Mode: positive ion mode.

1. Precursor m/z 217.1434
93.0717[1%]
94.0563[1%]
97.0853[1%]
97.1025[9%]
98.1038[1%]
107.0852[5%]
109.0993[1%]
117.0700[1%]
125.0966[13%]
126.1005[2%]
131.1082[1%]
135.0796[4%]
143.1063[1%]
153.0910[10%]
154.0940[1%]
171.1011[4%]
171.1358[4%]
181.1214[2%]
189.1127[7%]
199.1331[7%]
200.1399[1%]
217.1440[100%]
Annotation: Composition C11H21O4+; not identified further. Estimated probability 0.98. Retention 4.3 min.
Annotated peaks: 217.1440 = C11H21O4+ (precursor) | 199.1331 = C11H19O3+ | 189.1127 = C9H17O4+ | 181.1214 = C11H17O2+ | 171.1011 = C9H15O3+ | 153.0910 = C9H13O2+ | 143.1063 = C8H15O2+ | 135.0796 = C9H11O+ | 131.1082 = C7H15O2+ | 125.0966 = C8H13O+ | 117.0700 = C9H9+ | 107.0852 = C8H11+ | 97.1025 = C7H13+ | 93.0717 = C7H9+

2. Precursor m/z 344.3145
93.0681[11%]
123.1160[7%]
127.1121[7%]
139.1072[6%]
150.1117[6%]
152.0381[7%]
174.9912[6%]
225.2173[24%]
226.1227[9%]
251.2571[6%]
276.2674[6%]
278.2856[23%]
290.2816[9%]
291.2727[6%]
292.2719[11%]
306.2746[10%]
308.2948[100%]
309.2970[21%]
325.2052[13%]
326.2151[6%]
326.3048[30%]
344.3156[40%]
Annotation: Composition C20H42NO3+; not identified further. Estimated probability 0.97. Retention 5.3 min.
Annotated peaks: 344.3156 = C20H42NO3+ (precursor) | 326.3048 = C20H40NO2+ | 308.2948 = C20H38NO+ | 290.2816 = C20H36N+ | 278.2856 = C19H36N+ | 276.2674 = C19H34N+ | 150.1117 = C6H16NO3+ | 127.1121 = C8H15O+ | 123.1160 = C9H15+ | 93.0681 = C7H9+

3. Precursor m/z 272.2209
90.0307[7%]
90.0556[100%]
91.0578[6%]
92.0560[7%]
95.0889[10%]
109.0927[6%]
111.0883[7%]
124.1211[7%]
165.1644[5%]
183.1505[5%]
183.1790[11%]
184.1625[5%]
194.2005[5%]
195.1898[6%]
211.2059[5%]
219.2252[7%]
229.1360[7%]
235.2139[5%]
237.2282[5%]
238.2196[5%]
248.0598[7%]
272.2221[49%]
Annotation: C15H30NO3+; most likely C15H29NO3 as [M+H]+. No structure assigned. Likely class: Carboxylic acids and derivatives. Estimated probability 0.95. Retention 5.7 min.
Annotated peaks: 272.2221 = C15H30NO3+ (precursor) | 211.2059 = C14H27O+ | 165.1644 = C12H21+ | 90.0556 = C3H8NO2+
Possible structures for C15H29NO3 [M+H]+ (probability): 9% N-Dodecanoyl-N-methylglycine, CCCCCCCCCCCC(=O)N(C)CC(=O)O | 5% 2-(dodecanoylamino)propanoic acid, CCCCCCCCCCCC(=O)NC(C)C(=O)O | 86% not listed

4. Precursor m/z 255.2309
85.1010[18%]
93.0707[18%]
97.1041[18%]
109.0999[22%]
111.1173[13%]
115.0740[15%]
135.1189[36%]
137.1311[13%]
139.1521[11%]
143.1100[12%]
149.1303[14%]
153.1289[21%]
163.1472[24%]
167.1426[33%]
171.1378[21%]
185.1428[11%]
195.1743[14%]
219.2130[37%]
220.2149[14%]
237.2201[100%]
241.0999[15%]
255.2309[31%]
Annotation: Composition C16H31O2+; not identified further. Estimated probability 1.00. Retention 6.0 min.
Annotated peaks: 255.2309 = C16H31O2+ (precursor) | 237.2201 = C16H29O+ | 219.2130 = C16H27+ | 195.1743 = C13H23O+ | 171.1378 = C10H19O2+ | 167.1426 = C11H19O+ | 153.1289 = C10H17O+ | 137.1311 = C10H17+ | 115.0740 = C6H11O2+ | 111.1173 = C8H15+ | 109.0999 = C8H13+ | 93.0707 = C7H9+ | 85.1010 = C6H13+

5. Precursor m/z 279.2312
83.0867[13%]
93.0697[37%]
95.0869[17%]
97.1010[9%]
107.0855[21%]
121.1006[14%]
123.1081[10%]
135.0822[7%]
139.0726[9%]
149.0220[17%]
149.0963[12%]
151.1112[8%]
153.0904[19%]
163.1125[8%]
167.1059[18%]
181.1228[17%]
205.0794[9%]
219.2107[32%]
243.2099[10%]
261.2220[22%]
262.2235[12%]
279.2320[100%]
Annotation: Composition C18H31O2+; not identified further. Estimated probability 0.99. Retention 6.3 min.
Annotated peaks: 279.2320 = C18H31O2+ (precursor) | 261.2220 = C18H29O+ | 243.2099 = C18H27+ | 219.2107 = C16H27+ | 181.1228 = C11H17O2+ | 167.1059 = C10H15O2+ | 163.1125 = C11H15O+ | 153.0904 = C9H13O2+ | 151.1112 = C10H15O+ | 149.0963 = C10H13O+ | 135.0822 = C9H11O+ | 121.1006 = C9H13+ | 107.0855 = C8H11+ | 97.1010 = C7H13+ | 95.0869 = C7H11+ | 93.0697 = C7H9+ | 83.0867 = C6H11+

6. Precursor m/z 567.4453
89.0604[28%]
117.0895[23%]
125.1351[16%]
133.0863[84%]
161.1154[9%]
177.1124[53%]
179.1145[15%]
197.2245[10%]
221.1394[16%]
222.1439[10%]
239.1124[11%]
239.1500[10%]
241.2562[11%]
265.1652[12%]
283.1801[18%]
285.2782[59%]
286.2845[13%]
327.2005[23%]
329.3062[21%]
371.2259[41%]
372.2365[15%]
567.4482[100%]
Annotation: C30H63O9+; most likely C30H62O9 as [M+H]+. No structure assigned. Likely class: Organooxygen compounds. Estimated probability 0.92. Retention 7.3 min.
Annotated peaks: 567.4482 = C30H63O9+ (precursor) | 371.2259 = C16H35O9+ | 329.3062 = C20H41O3+ | 327.2005 = C14H31O8+ | 285.2782 = C18H37O2+ | 265.1652 = C12H25O6+ | 239.1500 = C10H23O6+ | 239.1124 = C9H19O7+ | 221.1394 = C10H21O5+ | 197.2245 = C14H29+ | 177.1124 = C8H17O4+ | 161.1154 = C8H17O3+ | 133.0863 = C6H13O3+ | 117.0895 = C6H13O2+ | 89.0604 = C4H9O2+
Possible structures for C30H62O9 [M+H]+ (probability): 49% CCCCCCCCCCCCCCOCCOCCOCCOCCOCCOCCOCCOCCO | 51% not listed

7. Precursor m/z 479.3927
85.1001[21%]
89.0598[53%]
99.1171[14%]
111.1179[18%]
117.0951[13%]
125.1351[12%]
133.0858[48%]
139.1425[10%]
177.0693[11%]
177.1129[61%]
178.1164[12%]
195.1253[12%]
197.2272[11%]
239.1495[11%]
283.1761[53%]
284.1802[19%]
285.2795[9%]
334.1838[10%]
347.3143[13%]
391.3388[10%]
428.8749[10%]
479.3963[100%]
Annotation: C26H55O7+; most likely C26H54O7 as [M+H]+. No structure assigned. Likely class: Organooxygen compounds. Estimated probability 0.94. Retention 7.3 min.
Annotated peaks: 479.3963 = C26H55O7+ (precursor) | 391.3388 = C22H47O5+ | 347.3143 = C20H43O4+ | 285.2795 = C18H37O2+ | 283.1761 = C12H27O7+ | 239.1495 = C10H23O6+ | 197.2272 = C14H29+ | 111.1179 = C8H15+ | 99.1171 = C7H15+ | 85.1001 = C6H13+
Possible structures for C26H54O7 [M+H]+ (probability): 47% 3,6,9,12,15,18-Hexaoxadotriacontan-1-ol, CCCCCCCCCCCCCCOCCOCCOCCOCCOCCOCCO | 53% not listed

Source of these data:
Sample origin: Homo sapiens
MS platform: maXis
Study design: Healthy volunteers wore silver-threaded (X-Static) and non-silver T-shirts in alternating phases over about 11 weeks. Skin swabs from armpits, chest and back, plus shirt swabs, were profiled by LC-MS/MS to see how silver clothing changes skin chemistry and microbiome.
Clinical group: healthy
Time: Week 8
Method: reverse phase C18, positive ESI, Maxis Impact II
Material: skin swab, chest
Data set: Lululemon clothes study
Keywords: clothes, beauty
